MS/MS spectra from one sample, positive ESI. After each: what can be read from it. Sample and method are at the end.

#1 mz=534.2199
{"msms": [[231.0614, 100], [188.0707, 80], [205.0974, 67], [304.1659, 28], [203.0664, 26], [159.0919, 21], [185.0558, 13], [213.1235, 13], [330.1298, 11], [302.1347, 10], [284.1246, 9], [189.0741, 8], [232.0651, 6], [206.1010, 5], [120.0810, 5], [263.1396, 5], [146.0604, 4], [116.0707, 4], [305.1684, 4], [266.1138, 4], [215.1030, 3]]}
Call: Ion C24H32N5O9+, likely [M+H]+ of C24H31N5O9; structure open. Estimated probability 1.00. Elutes at 157 s.
Peaks:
m/z 120.0810 C8H10N+
m/z 159.0919 C10H11N2+
m/z 185.0558 C7H9N2O4+
m/z 188.0707 C11H10NO2+
m/z 203.0664 C7H11N2O5+
m/z 205.0974 C11H13N2O2+
m/z 213.1235 C10H17N2O3+
m/z 231.0614 C8H11N2O6+
m/z 263.1396 C14H19N2O3+
m/z 284.1246 C12H18N3O5+
m/z 302.1347 C12H20N3O6+
m/z 304.1659 C16H22N3O3+
m/z 330.1298 C13H20N3O7+

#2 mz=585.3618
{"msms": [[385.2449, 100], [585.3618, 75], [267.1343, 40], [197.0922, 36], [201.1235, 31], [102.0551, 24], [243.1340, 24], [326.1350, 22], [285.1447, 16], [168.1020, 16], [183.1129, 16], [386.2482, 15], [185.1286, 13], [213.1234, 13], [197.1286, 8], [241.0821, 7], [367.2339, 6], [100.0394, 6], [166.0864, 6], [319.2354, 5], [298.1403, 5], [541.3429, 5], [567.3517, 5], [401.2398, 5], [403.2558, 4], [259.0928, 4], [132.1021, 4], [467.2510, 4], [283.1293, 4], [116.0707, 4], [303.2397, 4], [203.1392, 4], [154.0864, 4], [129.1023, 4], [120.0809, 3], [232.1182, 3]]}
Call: Ion C27H49N6O8+, likely [M+H]+ of C27H48N6O8; structure open. Likely class: Macrolactams. Estimated probability 0.98. Elutes at 166 s.
Peaks:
m/z 100.0394 C4H6NO2+
m/z 102.0551 C4H8NO2+
m/z 116.0707 C5H10NO2+
m/z 132.1021 C6H14NO2+
m/z 154.0864 C8H12NO2+
m/z 166.0864 C9H12NO2+
m/z 168.1020 C9H14NO2+
m/z 183.1129 C9H15N2O2+
m/z 185.1286 C9H17N2O2+
m/z 197.0922 C9H13N2O3+
m/z 197.1286 C10H17N2O2+
m/z 201.1235 C9H17N2O3+
m/z 203.1392 C9H19N2O3+
m/z 213.1234 C10H17N2O3+
m/z 241.0821 C10H13N2O5+
m/z 243.1340 C11H19N2O4+
m/z 259.0928 C10H15N2O6+
m/z 267.1343 C13H19N2O4+
m/z 285.1447 C13H21N2O5+
m/z 298.1403 C13H20N3O5+
m/z 303.2397 C14H31N4O3+
m/z 326.1350 C14H20N3O6+
m/z 385.2449 C18H33N4O5+
m/z 401.2398 C18H33N4O6+
m/z 403.2558 C18H35N4O6+
m/z 467.2510 C22H35N4O7+
m/z 567.3517 C27H47N6O7+
m/z 585.3618 C27H49N6O8+ (precursor)

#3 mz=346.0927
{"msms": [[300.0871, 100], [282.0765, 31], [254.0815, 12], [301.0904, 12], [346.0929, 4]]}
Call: Ion C17H16NO7+, likely [M+H]+ of C17H15NO7; structure open. Estimated probability 0.95. Elutes at 175 s.
Peaks:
m/z 254.0815 C15H12NO3+
m/z 282.0765 C16H12NO4+
m/z 300.0871 C16H14NO5+
m/z 346.0929 C17H16NO7+ (precursor)

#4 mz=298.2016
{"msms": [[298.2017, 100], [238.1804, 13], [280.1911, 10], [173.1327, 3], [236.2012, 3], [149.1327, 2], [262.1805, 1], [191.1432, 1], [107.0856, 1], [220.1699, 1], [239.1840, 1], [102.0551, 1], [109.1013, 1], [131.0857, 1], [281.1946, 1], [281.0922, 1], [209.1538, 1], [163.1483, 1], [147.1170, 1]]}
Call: Ion C16H28NO4+, likely [M+H]+ of C16H27NO4; structure open. Estimated probability 0.95. Elutes at 176 s.
Peaks:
m/z 102.0551 C4H8NO2+
m/z 107.0856 C8H11+
m/z 109.1013 C8H13+
m/z 131.0857 C10H11+
m/z 147.1170 C11H15+
m/z 149.1327 C11H17+
m/z 163.1483 C12H19+
m/z 173.1327 C13H17+
m/z 191.1432 C13H19O+
m/z 209.1538 C13H21O2+
m/z 220.1699 C14H22NO+
m/z 236.2012 C15H26NO+
m/z 238.1804 C14H24NO2+
m/z 262.1805 C16H24NO2+
m/z 280.1911 C16H26NO3+
m/z 298.2017 C16H28NO4+ (precursor)
Structure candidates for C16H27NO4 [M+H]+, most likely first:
0.43 COCC(=O)NCC1C=C(C)C(CC(=O)O)CC1C(C)C
0.57 not listed

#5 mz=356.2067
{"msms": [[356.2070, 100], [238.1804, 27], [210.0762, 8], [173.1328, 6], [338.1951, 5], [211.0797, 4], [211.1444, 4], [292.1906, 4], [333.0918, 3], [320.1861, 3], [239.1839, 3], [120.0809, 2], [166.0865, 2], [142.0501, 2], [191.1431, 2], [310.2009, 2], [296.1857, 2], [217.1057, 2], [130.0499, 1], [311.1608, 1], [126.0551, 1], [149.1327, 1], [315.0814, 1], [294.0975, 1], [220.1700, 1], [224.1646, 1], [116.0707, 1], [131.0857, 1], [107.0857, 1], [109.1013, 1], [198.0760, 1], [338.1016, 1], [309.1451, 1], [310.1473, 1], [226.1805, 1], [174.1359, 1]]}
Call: Ion C18H30NO6+, likely [M+H]+ of C18H29NO6; structure open. Estimated probability 0.79. Elutes at 179 s.
Peaks:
m/z 116.0707 C5H10NO2+
m/z 120.0809 C8H10N+
m/z 126.0551 C6H8NO2+
m/z 130.0499 C5H8NO3+
m/z 131.0857 C10H11+
m/z 142.0501 C6H8NO3+
m/z 149.1327 C11H17+
m/z 166.0865 C9H12NO2+
m/z 173.1328 C13H17+
m/z 191.1431 C13H19O+
m/z 210.0762 C10H12NO4+
m/z 220.1700 C14H22NO+
m/z 224.1646 C13H22NO2+
m/z 238.1804 C14H24NO2+
m/z 292.1906 C17H26NO3+
m/z 296.1857 C16H26NO4+
m/z 310.2009 C17H28NO4+
m/z 320.1861 C18H26NO4+
m/z 338.1951 C18H28NO5+
m/z 356.2070 C18H30NO6+ (precursor)

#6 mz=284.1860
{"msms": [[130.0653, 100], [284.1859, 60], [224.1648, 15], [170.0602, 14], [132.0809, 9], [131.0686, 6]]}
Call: The ion is C15H26NO4+. Estimated probability 0.99. Elutes at 180 s.
Peaks:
m/z 130.0653 C9H8N+
m/z 132.0809 C9H10N+
m/z 224.1648 C13H22NO2+
m/z 284.1859 C15H26NO4+ (precursor)

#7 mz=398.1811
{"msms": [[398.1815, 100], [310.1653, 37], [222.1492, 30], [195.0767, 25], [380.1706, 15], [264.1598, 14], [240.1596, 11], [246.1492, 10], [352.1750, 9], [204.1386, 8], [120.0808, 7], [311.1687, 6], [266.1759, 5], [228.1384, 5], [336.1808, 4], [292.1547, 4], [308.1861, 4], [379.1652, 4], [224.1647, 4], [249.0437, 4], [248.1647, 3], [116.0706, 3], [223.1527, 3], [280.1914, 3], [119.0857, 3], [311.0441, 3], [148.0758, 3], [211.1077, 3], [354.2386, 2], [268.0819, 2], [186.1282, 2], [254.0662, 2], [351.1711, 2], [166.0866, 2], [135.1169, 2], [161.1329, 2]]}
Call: The ion is C19H28NO8+. Estimated probability 0.93. Elutes at 183 s.
Peaks:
m/z 116.0706 C5H10NO2+
m/z 119.0857 C9H11+
m/z 120.0808 C8H10N+
m/z 135.1169 C10H15+
m/z 148.0758 C9H10NO+
m/z 161.1329 C12H17+
m/z 166.0866 C9H12NO2+
m/z 186.1282 C13H16N+
m/z 204.1386 C13H18NO+
m/z 222.1492 C13H20NO2+
m/z 224.1647 C13H22NO2+
m/z 228.1384 C15H18NO+
m/z 240.1596 C13H22NO3+
m/z 246.1492 C15H20NO2+
m/z 248.1647 C15H22NO2+
m/z 254.0662 C11H12NO6+
m/z 264.1598 C15H22NO3+
m/z 266.1759 C15H24NO3+
m/z 268.0819 C12H14NO6+
m/z 280.1914 C16H26NO3+
m/z 292.1547 C16H22NO4+
m/z 308.1861 C17H26NO4+
m/z 310.1653 C16H24NO5+
m/z 336.1808 C18H26NO5+
m/z 352.1750 C18H26NO6+
m/z 380.1706 C19H26NO7+
m/z 398.1815 C19H28NO8+ (precursor)

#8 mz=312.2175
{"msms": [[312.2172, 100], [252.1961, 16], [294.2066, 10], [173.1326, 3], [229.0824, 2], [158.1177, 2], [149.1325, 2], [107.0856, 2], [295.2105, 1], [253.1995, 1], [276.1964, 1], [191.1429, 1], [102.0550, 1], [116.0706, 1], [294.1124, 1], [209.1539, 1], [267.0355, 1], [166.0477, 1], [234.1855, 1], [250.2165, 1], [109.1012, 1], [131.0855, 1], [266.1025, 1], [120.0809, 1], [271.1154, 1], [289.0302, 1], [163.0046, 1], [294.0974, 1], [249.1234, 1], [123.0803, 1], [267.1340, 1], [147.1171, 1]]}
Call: The ion is C17H30NO4+. Estimated probability 0.99. Elutes at 183 s.
Peaks:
m/z 102.0550 C4H8NO2+
m/z 107.0856 C8H11+
m/z 109.1012 C8H13+
m/z 116.0706 C5H10NO2+
m/z 120.0809 C8H10N+
m/z 131.0855 C10H11+
m/z 149.1325 C11H17+
m/z 158.1177 C8H16NO2+
m/z 191.1429 C13H19O+
m/z 209.1539 C13H21O2+
m/z 234.1855 C15H24NO+
m/z 250.2165 C16H28NO+
m/z 252.1961 C15H26NO2+
m/z 276.1964 C17H26NO2+
m/z 294.2066 C17H28NO3+
m/z 312.2172 C17H30NO4+ (precursor)
Structure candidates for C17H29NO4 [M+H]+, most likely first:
0.10 COCCC(=O)NCC1C=C(C)C(CC(=O)O)CC1C(C)C
0.90 not listed

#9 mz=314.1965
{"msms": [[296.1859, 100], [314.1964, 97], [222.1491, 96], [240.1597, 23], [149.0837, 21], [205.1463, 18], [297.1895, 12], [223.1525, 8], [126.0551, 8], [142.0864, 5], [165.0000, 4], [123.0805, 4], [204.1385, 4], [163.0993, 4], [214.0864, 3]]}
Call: Ion C16H28NO5+, likely [M+H]+ of C16H27NO5; structure open. Estimated probability 0.72. Elutes at 189 s.
Peaks:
m/z 126.0551 C6H8NO2+
m/z 142.0864 C7H12NO2+
m/z 149.0837 C9H11NO+•
m/z 205.1463 C13H19NO+•
m/z 222.1491 C13H20NO2+
m/z 240.1597 C13H22NO3+
m/z 296.1859 C16H26NO4+
m/z 314.1964 C16H28NO5+ (precursor)

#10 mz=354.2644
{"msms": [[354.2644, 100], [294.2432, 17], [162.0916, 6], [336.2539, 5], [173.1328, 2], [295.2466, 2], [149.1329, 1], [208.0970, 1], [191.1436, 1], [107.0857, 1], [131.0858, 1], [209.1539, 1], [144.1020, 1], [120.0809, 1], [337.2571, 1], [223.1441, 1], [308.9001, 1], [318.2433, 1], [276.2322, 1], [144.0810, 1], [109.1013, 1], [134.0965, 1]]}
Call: The ion is C20H36NO4+. Estimated probability 0.99. Elutes at 231 s.
Peaks:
m/z 107.0857 C8H11+
m/z 120.0809 C8H10N+
m/z 131.0858 C10H11+
m/z 144.1020 C7H14NO2+
m/z 149.1329 C11H17+
m/z 162.0916 C10H12NO+
m/z 173.1328 C13H17+
m/z 191.1436 C13H19O+
m/z 209.1539 C13H21O2+
m/z 294.2432 C18H32NO2+
m/z 336.2539 C20H34NO3+
m/z 354.2644 C20H36NO4+ (precursor)

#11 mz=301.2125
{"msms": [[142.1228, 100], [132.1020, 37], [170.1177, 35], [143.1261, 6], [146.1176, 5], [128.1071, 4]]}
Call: Ion C15H29N2O4+, likely [M+H]+ of C15H28N2O4; structure open. Estimated probability 0.99. Elutes at 241 s.
Peaks:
m/z 132.1020 C6H14NO2+
m/z 142.1228 C8H16NO+
m/z 146.1176 C7H16NO2+
m/z 170.1177 C9H16NO2+

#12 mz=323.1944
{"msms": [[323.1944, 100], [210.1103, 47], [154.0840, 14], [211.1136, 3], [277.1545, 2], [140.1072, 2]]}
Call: Ion C15H28N2NaO4+, likely [M+Na]+ of C15H28N2O4; structure open. Estimated probability 0.99. Elutes at 246 s.
Peaks:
m/z 154.0840 C6H13NNaO2+
m/z 210.1103 C9H17NNaO3+
m/z 323.1944 C15H28N2NaO4+ (precursor)

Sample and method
Species: Streptomyces sp. BK340
Mass spectrometer: Q Exactive
Strain: Streptomyces sp. BK340
Medium: R2A
Extract: methanol-water (1:1)
Method: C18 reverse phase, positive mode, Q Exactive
Material: culture supernatant
Dataset: Populus trees 153 microbial isolates
Tags: Populus tree, Plant-microbiome
